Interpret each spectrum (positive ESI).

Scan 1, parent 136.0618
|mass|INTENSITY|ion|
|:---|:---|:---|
|89.9812|4||
|92.0242|3|C4H2N3+|
|94.0396|3|C4H4N3+|
|97.9926|4||
|106.9980|11||
|107.9890|2||
|109.0511|10|C4H5N4+|
|116.0035|18||
|116.9988|3||
|119.0345|52|C5H3N4+|
|120.0363|4||
|122.0844|2||
|125.0044|3||
|136.0613|100|C5H6N5+ (precursor)|
What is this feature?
Composition C5H6N5+; not identified further. RT = 0.7 min

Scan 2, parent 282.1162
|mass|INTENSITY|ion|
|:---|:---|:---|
|103.8637|5||
|108.0491|5||
|110.0327|6||
|123.0738|6||
|135.0285|18|C5H3N4O+|
|136.0603|100||
|137.0629|18||
|145.0578|6||
|152.0558|66|C5H6N5O+|
|153.0560|8|C8H9O3+|
|160.0445|8||
|178.0714|4|C7H8N5O+|
|184.0556|8||
|202.0612|9|C10H8N3O2+|
|203.1286|4||
|204.1220|7||
|205.0865|5||
|206.0530|13||
|225.0275|5||
|262.0726|4||
|280.0638|6||
|282.1193|12|C11H16N5O4+ (precursor)|
Which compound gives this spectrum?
Likely formula C11H15N5O4 ([M+H]+, ion C11H16N5O4+). RT = 0.7 min

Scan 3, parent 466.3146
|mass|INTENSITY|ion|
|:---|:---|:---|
|119.0887|6||
|133.1025|6||
|134.0897|8||
|145.1023|12||
|147.1129|14||
|157.0965|12||
|158.0792|8||
|159.1100|9||
|161.1326|7||
|170.0648|6||
|171.1152|11|C13H15+|
|183.1183|6|C14H15+|
|185.1253|8||
|187.1499|9|C14H19+|
|199.1507|9||
|209.1274|17||
|210.1381|8||
|211.1455|12||
|213.1663|19||
|214.1663|6||
|227.1450|14|C16H19O+|
|227.1769|7|C17H23+|
|229.1590|9|C16H21O+|
|239.1795|9|C18H23+|
|243.1821|6||
|295.2447|9||
|319.2440|15|C24H31+|
|337.2527|42|C24H33O+|
|338.2497|10||
|412.2819|100|C26H38NO3+|
|413.2837|33||
|414.2885|6||
|430.2955|83|C26H40NO4+|
|431.2941|21||
|448.3057|15|C26H42NO5+|
|449.3059|8||
Identity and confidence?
[M+H]+ of C26H43NO6. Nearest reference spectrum glycocholic acid, CC(CCC(=O)NCC(=O)O)C1CCC2C3C(O)CC4CC(O)CCC4(C)C3CC(O)C12C; the fit is partial, so an isomer is as likely. Compound class: Lipids and lipid-like molecules / Steroids and steroid derivatives. RT = 4.3 min

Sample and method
Study organism: Fungi
Mass spectrometer: maXis
Study design: A collection of fungal isolates from varied environments profiled by LC-MS on a maXis instrument for the GNPS platform.
Method: maXis
Project: Fungi Collection
Accession: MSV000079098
